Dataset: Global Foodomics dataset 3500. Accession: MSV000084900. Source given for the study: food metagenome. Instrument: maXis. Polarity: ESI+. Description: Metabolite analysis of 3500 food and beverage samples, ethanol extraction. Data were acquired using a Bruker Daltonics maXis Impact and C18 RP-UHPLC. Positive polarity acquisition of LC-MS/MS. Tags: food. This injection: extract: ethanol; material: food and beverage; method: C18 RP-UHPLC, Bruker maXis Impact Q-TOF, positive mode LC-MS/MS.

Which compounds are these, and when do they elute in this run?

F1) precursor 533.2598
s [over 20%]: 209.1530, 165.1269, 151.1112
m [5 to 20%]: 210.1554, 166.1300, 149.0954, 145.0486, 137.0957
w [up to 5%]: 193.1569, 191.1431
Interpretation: Ion formula C25H41O12+; adduct and structure open. Likely class: Fatty Acyls. Observed at 3.7 min.
Peak assignments: 137.0957 = C9H13O+; 145.0486 = C6H9O4+; 149.0954 = C10H13O+; 151.1112 = C10H15O+; 165.1269 = C11H17O+; 191.1431 = C13H19O+; 209.1530 = C13H21O2+

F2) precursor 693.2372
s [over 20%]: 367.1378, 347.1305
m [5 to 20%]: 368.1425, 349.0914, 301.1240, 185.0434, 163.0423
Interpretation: C31H42NaO16+; most likely C31H42O16 as [M+Na]+. No structure assigned. Observed at 2.0 min.
Peak assignments: 185.0434 = C8H9O5+; 301.1240 = C12H22NaO7+; 347.1305 = C13H24NaO9+; 349.0914 = C17H17O8+; 367.1378 = C18H23O8+

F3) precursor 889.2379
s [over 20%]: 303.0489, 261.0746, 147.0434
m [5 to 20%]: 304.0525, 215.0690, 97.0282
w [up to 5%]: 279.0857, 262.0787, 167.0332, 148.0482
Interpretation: Ion formula C41H45O22+; adduct and structure open. Likely class: Flavonoids. Observed at 4.1 min.
Peak assignments: 97.0282 = C5H5O2+; 147.0434 = C9H7O2+; 167.0332 = C8H7O4+; 215.0690 = C13H11O3+; 261.0746 = C14H13O5+; 303.0489 = C15H11O7+

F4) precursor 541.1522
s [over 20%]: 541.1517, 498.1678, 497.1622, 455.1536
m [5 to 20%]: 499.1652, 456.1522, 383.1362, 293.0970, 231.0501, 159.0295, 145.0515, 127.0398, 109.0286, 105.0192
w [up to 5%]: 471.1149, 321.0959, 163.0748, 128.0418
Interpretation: C22H30NaO14+; most likely C22H30O14 as [M+Na]+. No structure assigned. Observed at 3.3 min.
Peak assignments: 109.0286 = C6H5O2+; 127.0398 = C6H7O3+; 159.0295 = C6H7O5+; 231.0501 = C9H11O7+; 293.0970 = C22H13O+; 497.1622 = C21H30NaO12+ (CO2 lost); 541.1517 = C22H30NaO14+ precursor
Candidates for C22H30O14 [M+Na]+, with the chance of each: O=C(O)CC(=O)OCC1OC(OCC2OC(OCc3ccccc3)C(O)C(O)C2O)C(O)C(O)C1O (in silico), p=0.14; something else, p=0.86

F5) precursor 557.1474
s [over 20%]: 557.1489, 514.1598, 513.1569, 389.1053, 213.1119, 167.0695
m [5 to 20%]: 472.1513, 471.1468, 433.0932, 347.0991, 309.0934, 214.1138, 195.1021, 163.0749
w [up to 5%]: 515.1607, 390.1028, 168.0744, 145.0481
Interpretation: C22H30NaO15+; most likely C22H30O15 as [M+Na]+. No structure assigned. Observed at 3.0 min.
Peak assignments: 163.0749 = C10H11O2+; 167.0695 = C9H11O3+; 195.1021 = C11H15O3+; 213.1119 = C11H17O4+; 309.0934 = C13H18NaO7+; 389.1053 = C14H22NaO11+; 433.0932 = C15H22NaO13+; 471.1468 = C19H28NaO12+ (C3H2O3 lost); 513.1569 = C21H30NaO13+ (CO2 lost); 557.1489 = C22H30NaO15+ precursor

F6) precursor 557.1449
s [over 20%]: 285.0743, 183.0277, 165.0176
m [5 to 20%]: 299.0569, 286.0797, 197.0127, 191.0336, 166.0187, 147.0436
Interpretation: Ion formula C31H25O10+; adduct and structure open. Observed at 6.1 min.
Peak assignments: 147.0436 = C9H7O2+; 165.0176 = C8H5O4+; 183.0277 = C8H7O5+; 191.0336 = C10H7O4+; 285.0743 = C16H13O5+

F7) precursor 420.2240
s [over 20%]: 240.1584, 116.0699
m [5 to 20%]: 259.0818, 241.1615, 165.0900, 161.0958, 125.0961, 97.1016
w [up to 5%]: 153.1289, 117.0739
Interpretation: C19H34NO9+; most likely C19H33NO9 as [M+H]+. No structure assigned. Likely class: Fatty Acyls. Observed at 3.5 min.
Peak assignments: 97.1016 = C7H13+; 116.0699 = C5H10NO2+; 125.0961 = C8H13O+; 161.0958 = C11H13O+; 165.0900 = C10H13O2+; 240.1584 = C13H22NO3+; 259.0818 = C11H15O7+

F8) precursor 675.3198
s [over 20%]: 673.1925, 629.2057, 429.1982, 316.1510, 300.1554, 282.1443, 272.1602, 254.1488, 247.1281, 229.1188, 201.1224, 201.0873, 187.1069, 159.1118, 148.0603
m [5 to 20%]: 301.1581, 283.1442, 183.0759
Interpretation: C28H47N6O13+; most likely C28H46N6O13 as [M+H]+. No structure assigned. Likely class: Carboxylic acids and derivatives. Observed at 3.3 min.
Peak assignments: 148.0603 = C5H10NO4+; 159.1118 = C7H15N2O2+; 183.0759 = C8H11N2O3+; 187.1069 = C8H15N2O3+; 201.1224 = C9H17N2O3+; 247.1281 = C10H19N2O5+; 254.1488 = C12H20N3O3+; 272.1602 = C12H22N3O4+; 282.1443 = C13H20N3O4+; 283.1442 = C17H19N2O2+; 300.1554 = C13H22N3O5+
Candidates for C28H46N6O13 [M+H]+, with the chance of each: CC(=O)NC(C)C(=O)NC(CO)C(=O)NC(C(=O)NC(CCC(=O)O)C(=O)NC(C(=O)NC(CCC(=O)O)C(=O)O)C(C)C)C(C)C (in silico), p=0.15; something else, p=0.85

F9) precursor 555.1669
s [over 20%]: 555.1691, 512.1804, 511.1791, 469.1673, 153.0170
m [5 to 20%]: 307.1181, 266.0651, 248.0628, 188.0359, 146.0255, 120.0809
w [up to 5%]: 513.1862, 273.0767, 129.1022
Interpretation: C23H32NaO14+; most likely C23H32O14 as [M+Na]+. No structure assigned. Likely class: Organooxygen compounds. Observed at 3.6 min.
Peak assignments: 273.0767 = C15H13O5+; 307.1181 = C16H19O6+; 469.1673 = C20H30NaO11+ (C3H2O3 lost); 511.1791 = C22H32NaO12+ (CO2 lost); 555.1691 = C23H32NaO14+ precursor

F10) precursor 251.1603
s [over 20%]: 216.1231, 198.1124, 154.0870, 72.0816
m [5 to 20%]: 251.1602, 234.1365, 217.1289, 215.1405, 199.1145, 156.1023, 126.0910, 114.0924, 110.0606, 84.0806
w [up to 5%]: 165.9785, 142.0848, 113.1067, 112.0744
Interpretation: C10H23N2O5+; most likely C10H22N2O5 as [M+H]+. No structure assigned. Likely class: Organooxygen compounds. Observed at 0.2 min.
Peak assignments: 72.0816 = C4H10N+; 84.0806 = C5H10N+; 110.0606 = C6H8NO+; 113.1067 = C6H13N2+; 126.0910 = C7H12NO+; 154.0870 = C8H12NO2+ (C2H11NO3 lost); 156.1023 = C8H14NO2+ (C2H9NO3 lost); 198.1124 = C10H16NO3+ (2 H2O + NH3 lost); 216.1231 = C10H18NO4+ (H2O + NH3 lost); 251.1602 = C10H23N2O5+ precursor
Candidates for C10H22N2O5 [M+H]+, with the chance of each: NCCCCNCC(=O)C(O)C(O)C(O)CO (in silico), p=0.10; NCCCCNCC1(O)OCC(O)C(O)C1O (in silico), p=0.06; NCCCCNC(C=O)C(O)C(O)C(O)CO (in silico), p=0.04; something else, p=0.80

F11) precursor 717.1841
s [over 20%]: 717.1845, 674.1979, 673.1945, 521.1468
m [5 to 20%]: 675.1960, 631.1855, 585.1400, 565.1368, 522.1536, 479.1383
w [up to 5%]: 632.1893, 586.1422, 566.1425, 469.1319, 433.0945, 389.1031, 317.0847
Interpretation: C28H38NaO20+; most likely C28H38O20 as [M+Na]+. No structure assigned. Observed at 3.3 min.
Peak assignments: 317.0847 = C11H18NaO9+; 521.1468 = C19H30NaO15+; 585.1400 = C23H30NaO16+; 673.1945 = C27H38NaO18+ (CO2 lost); 717.1845 = C28H38NaO20+ precursor

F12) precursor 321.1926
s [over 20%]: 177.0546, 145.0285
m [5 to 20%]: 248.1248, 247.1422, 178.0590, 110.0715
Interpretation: C16H25N4O3+; most likely C16H24N4O3 as [M+H]+. No structure assigned. Likely class: Cinnamic acids and derivatives. Observed at 3.3 min.
Peak assignments: 110.0715 = C5H8N3+; 145.0285 = C9H5O2+; 177.0546 = C10H9O3+
Candidates for C16H24N4O3 [M+H]+, with the chance of each: CN=C(N)NCCCCNC(=O)C=Cc1ccc(O)c(OC)c1 (in silico), p=0.20; something else, p=0.80

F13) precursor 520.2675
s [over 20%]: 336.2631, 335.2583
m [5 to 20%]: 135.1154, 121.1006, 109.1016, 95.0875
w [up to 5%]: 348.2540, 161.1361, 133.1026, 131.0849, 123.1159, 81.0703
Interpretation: Ion formula C24H43NO9P+; adduct and structure open. Likely class: Glycerophospholipids. Observed at 6.2 min.
Peak assignments: 81.0703 = C6H9+; 109.1016 = C8H13+; 121.1006 = C9H13+; 335.2583 = C21H35O3+; 348.2540 = C21H34NO3+

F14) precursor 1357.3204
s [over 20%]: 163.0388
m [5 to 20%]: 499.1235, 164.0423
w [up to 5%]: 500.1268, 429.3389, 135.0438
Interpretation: Ion formula C68H61O30+; adduct and structure open. Observed at 4.6 min.
Peak assignments: 135.0438 = C8H7O2+; 163.0388 = C9H7O3+; 499.1235 = C25H23O11+
Candidates for C34H30O15 [2M+H]+, with the chance of each: 3,4,5-tricaffeoylquinic acid, O=C(C=Cc1ccc(O)c(O)c1)OC1CC(O)(C(=O)O)CC(OC(=O)C=Cc2ccc(O)c(O)c2)C1OC(=O)C=Cc1ccc(O)c(O)c1, p=0.30; 1,3,5-Tricaffeoylquinic acid, O=C(C=Cc1ccc(O)c(O)c1)OC1CC(OC(=O)C=Cc2ccc(O)c(O)c2)(C(=O)O)CC(OC(=O)C=Cc2ccc(O)c(O)c2)C1O, p=0.16; O=C(C=Cc1ccc(O)c(O)c1)OC1CCC(O)(C(=O)O)C(OC(=O)C=Cc2ccc(O)c(O)c2)C1OC(=O)C=Cc1ccc(O)c(O)c1, p=0.11; O=C(C=Cc1ccc(O)c(O)c1)OC1CC(OC(=O)C=Cc2ccc(O)c(O)c2)(C(=O)O)CC(O)C1OC(=O)C=Cc1ccc(O)c(O)c1, p=0.04; something else, p=0.39

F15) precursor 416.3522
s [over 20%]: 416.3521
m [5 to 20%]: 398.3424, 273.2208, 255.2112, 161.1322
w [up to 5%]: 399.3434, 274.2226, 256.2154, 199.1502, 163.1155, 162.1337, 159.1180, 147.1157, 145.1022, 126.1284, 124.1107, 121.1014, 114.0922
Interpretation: Ion formula C27H46NO2+; adduct and structure open. May be an in-source fragment. Observed at 4.6 min.
Peak assignments: 114.0922 = C6H12NO+; 121.1014 = C9H13+; 126.1284 = C8H16N+; 147.1157 = C11H15+; 161.1322 = C12H17+; 255.2112 = C19H27+; 273.2208 = C19H29O+; 398.3424 = C27H44NO+ (H2O lost); 416.3521 = C27H46NO2+ precursor

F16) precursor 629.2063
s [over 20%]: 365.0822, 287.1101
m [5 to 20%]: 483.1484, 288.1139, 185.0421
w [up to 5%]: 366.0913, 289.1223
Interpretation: C26H38NaO16+; most likely C26H38O16 as [M+Na]+. No structure assigned. Observed at 1.7 min.
Peak assignments: 185.0421 = C6H10NaO5+; 287.1101 = C11H20NaO7+; 365.0822 = C15H18NaO9+

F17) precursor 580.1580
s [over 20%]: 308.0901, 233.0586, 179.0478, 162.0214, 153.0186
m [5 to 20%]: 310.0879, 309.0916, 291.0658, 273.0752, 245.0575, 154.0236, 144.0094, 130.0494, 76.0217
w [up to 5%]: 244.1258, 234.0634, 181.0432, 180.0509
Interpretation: Ion formula C25H30N3O11S+; adduct and structure open. Likely class: Carboxylic acids and derivatives. Observed at 3.7 min.
Peak assignments: 76.0217 = C2H6NS+; 130.0494 = C5H8NO3+; 153.0186 = C7H5O4+; 162.0214 = C5H8NO3S+; 179.0478 = C5H11N2O3S+; 181.0432 = C8H9N2OS+
